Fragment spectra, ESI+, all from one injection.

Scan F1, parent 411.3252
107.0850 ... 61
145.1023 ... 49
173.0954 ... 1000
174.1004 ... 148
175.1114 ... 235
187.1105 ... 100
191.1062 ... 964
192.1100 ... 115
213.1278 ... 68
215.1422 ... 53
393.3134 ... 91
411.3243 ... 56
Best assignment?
Ion formula C28H43O2+; adduct and structure open. Class: Steroids and steroid derivatives. Observed at 466 s.
Peak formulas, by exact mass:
- 107.0850: C8H11+
- 173.0954: C12H13O+
- 175.1114: C12H15O+
- 191.1062: C12H15O2+
- 213.1278: C15H17O+
- 215.1422: C15H19O+
- 393.3134: C28H41O+ (loss of H2O)
- 411.3243: C28H43O2+ (precursor)

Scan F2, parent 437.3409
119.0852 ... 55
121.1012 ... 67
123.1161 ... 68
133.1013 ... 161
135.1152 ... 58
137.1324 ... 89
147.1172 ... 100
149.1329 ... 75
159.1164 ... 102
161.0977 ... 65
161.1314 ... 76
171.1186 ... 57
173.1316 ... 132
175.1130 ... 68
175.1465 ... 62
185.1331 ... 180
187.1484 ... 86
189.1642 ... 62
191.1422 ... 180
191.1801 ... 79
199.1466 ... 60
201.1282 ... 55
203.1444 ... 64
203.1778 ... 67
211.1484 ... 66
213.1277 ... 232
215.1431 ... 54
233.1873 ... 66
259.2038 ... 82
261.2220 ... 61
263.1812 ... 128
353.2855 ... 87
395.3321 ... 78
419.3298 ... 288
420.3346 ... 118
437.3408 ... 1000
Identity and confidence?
C30H45O2+; most likely C30H44O2 as [M+H]+. No structure assigned. Class: Prenol lipids. Observed at 495 s.
Peak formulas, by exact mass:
- 119.0852: C9H11+
- 123.1161: C9H15+
- 137.1324: C10H17+
- 147.1172: C11H15+
- 149.1329: C11H17+
- 159.1164: C12H15+
- 161.1314: C12H17+
- 173.1316: C13H17+
- 185.1331: C14H17+
- 187.1484: C14H19+
- 189.1642: C14H21+
- 191.1422: C13H19O+
- 191.1801: C14H23+
- 201.1282: C14H17O+
- 211.1484: C16H19+
- 213.1277: C15H17O+
- 215.1431: C15H19O+
- 261.2220: C18H29O+
- 395.3321: C28H43O+ (loss of C2H2O)
- 419.3298: C30H43O+ (loss of H2O)
- 437.3408: C30H45O2+ (precursor)

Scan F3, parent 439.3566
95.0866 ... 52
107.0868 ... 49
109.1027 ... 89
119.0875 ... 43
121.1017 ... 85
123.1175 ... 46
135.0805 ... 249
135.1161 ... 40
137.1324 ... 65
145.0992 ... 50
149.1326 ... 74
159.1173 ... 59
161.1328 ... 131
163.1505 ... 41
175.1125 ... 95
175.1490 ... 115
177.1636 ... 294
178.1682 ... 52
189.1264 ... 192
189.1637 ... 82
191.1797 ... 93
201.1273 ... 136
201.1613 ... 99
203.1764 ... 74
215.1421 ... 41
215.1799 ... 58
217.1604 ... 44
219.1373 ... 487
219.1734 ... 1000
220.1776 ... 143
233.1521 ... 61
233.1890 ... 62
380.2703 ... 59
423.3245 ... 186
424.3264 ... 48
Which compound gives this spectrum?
Best ion formula, uncertain: C30H47O2+. Observed at 471 s.
Peak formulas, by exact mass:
- 123.1175: C9H15+
- 135.0805: C9H11O+
- 135.1161: C10H15+
- 137.1324: C10H17+
- 149.1326: C11H17+
- 159.1173: C12H15+
- 161.1328: C12H17+
- 175.1125: C12H15O+
- 177.1636: C13H21+
- 189.1264: C13H17O+
- 189.1637: C14H21+
- 191.1797: C14H23+
- 201.1273: C14H17O+
- 215.1421: C15H19O+
- 215.1799: C16H23+
- 219.1373: C14H19O2+
- 219.1734: C15H23O+
- 233.1890: C16H25O+
- 423.3245: C29H43O2+ (loss of CH4)

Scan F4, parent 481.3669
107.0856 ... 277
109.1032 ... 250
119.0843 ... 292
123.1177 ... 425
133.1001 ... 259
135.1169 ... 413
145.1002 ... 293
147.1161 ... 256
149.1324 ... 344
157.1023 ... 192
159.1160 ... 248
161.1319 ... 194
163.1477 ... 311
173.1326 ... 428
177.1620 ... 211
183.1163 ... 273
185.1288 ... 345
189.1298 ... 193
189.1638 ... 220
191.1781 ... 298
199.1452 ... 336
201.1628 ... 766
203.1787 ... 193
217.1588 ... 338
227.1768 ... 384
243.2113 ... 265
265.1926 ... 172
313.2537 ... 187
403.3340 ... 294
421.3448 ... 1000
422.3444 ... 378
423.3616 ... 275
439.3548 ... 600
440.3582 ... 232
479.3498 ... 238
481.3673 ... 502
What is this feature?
Ion formula C32H49O3+; adduct and structure open. Class: Prenol lipids. Observed at 480 s.
Peak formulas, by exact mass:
- 107.0856: C8H11+
- 123.1177: C9H15+
- 135.1169: C10H15+
- 145.1002: C11H13+
- 147.1161: C11H15+
- 149.1324: C11H17+
- 159.1160: C12H15+
- 161.1319: C12H17+
- 163.1477: C12H19+
- 173.1326: C13H17+
- 183.1163: C14H15+
- 189.1638: C14H21+
- 201.1628: C15H21+
- 203.1787: C15H23+
- 217.1588: C15H21O+
- 243.2113: C18H27+
- 313.2537: C22H33O+
- 403.3340: C30H43+ (loss of C2H6O3)
- 421.3448: C30H45O+ (loss of C2H4O2)
- 423.3616: C30H47O+ (loss of C2H2O2)
- 439.3548: C30H47O2+ (loss of C2H2O)
- 481.3673: C32H49O3+ (precursor)

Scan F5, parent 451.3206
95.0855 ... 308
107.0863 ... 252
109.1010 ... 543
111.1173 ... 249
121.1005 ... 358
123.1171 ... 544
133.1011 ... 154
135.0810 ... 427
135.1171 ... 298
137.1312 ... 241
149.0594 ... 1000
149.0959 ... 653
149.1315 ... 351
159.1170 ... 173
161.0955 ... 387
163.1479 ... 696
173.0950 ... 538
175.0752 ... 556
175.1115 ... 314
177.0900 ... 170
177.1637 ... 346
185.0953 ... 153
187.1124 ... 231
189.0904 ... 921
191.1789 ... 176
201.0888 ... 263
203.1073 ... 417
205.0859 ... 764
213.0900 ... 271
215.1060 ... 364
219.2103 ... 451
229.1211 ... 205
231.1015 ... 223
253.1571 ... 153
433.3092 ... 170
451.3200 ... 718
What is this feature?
Best ion formula, uncertain: C30H43O3+. Observed at 463 s.
Peak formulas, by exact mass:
- 95.0855: C7H11+
- 107.0863: C8H11+
- 109.1010: C8H13+
- 111.1173: C8H15+
- 123.1171: C9H15+
- 135.0810: C9H11O+
- 135.1171: C10H15+
- 149.0594: C9H9O2+
- 149.0959: C10H13O+
- 149.1315: C11H17+
- 159.1170: C12H15+
- 161.0955: C11H13O+
- 163.1479: C12H19+
- 173.0950: C12H13O+
- 175.0752: C11H11O2+
- 175.1115: C12H15O+
- 177.0900: C11H13O2+
- 177.1637: C13H21+
- 185.0953: C13H13O+
- 187.1124: C13H15O+
- 189.0904: C12H13O2+
- 191.1789: C14H23+
- 203.1073: C13H15O2+
- 205.0859: C12H13O3+
- 213.0900: C14H13O2+
- 215.1060: C14H15O2+
- 219.2103: C16H27+
- 229.1211: C15H17O2+
- 231.1015: C14H15O3+
- 433.3092: C30H41O2+ (loss of H2O)
- 451.3200: C30H43O3+ (precursor)

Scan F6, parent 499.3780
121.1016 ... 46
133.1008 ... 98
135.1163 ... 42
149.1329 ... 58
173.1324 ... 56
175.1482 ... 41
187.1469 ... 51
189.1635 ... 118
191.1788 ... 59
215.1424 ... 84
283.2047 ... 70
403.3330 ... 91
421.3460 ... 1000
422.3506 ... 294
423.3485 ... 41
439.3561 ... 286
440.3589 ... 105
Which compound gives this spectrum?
Ion formula C32H51O4+; adduct and structure open. Observed at 496 s.
Peak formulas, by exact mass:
- 135.1163: C10H15+
- 149.1329: C11H17+
- 173.1324: C13H17+
- 175.1482: C13H19+
- 189.1635: C14H21+
- 191.1788: C14H23+
- 215.1424: C15H19O+
- 283.2047: C20H27O+
- 421.3460: C30H45O+ (loss of C2H6O3)
- 439.3561: C30H47O2+ (loss of C2H4O2)

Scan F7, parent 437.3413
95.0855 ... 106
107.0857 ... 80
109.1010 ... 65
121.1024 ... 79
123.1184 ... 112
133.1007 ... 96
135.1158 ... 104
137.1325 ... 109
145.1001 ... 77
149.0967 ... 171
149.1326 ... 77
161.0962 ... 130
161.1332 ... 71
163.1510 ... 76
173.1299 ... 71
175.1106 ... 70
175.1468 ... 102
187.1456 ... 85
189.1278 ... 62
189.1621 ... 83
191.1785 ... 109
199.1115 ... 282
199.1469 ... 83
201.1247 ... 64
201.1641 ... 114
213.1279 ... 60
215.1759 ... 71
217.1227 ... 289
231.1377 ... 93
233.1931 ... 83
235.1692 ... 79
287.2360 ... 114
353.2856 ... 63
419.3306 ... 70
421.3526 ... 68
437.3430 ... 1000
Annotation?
Ion formula C30H45O2+; adduct and structure open. Observed at 489 s.
Peak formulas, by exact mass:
- 95.0855: C7H11+
- 107.0857: C8H11+
- 109.1010: C8H13+
- 135.1158: C10H15+
- 137.1325: C10H17+
- 145.1001: C11H13+
- 149.0967: C10H13O+
- 149.1326: C11H17+
- 161.0962: C11H13O+
- 161.1332: C12H17+
- 175.1106: C12H15O+
- 189.1278: C13H17O+
- 191.1785: C14H23+
- 199.1115: C14H15O+
- 199.1469: C15H19+
- 201.1641: C15H21+
- 213.1279: C15H17O+
- 217.1227: C14H17O2+
- 231.1377: C15H19O2+
- 235.1692: C15H23O2+
- 287.2360: C20H31O+
- 419.3306: C30H43O+ (loss of H2O)
- 437.3430: C30H45O2+ (precursor)

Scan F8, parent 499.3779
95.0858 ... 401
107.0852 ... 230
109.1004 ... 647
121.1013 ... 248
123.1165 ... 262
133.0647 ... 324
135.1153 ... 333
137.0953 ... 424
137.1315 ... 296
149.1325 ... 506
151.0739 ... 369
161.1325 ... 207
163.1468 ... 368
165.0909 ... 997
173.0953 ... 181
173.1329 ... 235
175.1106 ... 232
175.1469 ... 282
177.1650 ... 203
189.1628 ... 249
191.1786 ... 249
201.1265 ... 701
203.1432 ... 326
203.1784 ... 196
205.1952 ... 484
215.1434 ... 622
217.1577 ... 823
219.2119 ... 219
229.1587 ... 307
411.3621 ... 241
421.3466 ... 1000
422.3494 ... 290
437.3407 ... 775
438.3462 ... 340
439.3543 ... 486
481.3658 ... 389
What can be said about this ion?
Ion formula C32H51O4+; adduct and structure open. Observed at 484 s.
Peak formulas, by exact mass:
- 95.0858: C7H11+
- 107.0852: C8H11+
- 109.1004: C8H13+
- 123.1165: C9H15+
- 133.0647: C9H9O+
- 137.0953: C9H13O+
- 137.1315: C10H17+
- 149.1325: C11H17+
- 161.1325: C12H17+
- 165.0909: C10H13O2+
- 173.0953: C12H13O+
- 173.1329: C13H17+
- 175.1106: C12H15O+
- 189.1628: C14H21+
- 191.1786: C14H23+
- 201.1265: C14H17O+
- 203.1432: C14H19O+
- 203.1784: C15H23+
- 205.1952: C15H25+
- 215.1434: C15H19O+
- 217.1577: C15H21O+
- 229.1587: C16H21O+
- 411.3621: C29H47O+ (loss of C3H4O3)
- 421.3466: C30H45O+ (loss of C2H6O3)
- 437.3407: C30H45O2+ (loss of C2H6O2)
- 481.3658: C32H49O3+ (loss of H2O)

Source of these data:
Organism: Atta texana
Acquired on: maXis
Study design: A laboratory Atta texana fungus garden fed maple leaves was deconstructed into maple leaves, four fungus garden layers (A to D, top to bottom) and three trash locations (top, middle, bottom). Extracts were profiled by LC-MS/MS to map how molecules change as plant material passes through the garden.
Run details: extract: dichloromethane-methanol (2:1); setting: fungus garden layer D; method: C18 reversed phase LC, maXis Q-TOF, ESI positive; material: fungus garden
Data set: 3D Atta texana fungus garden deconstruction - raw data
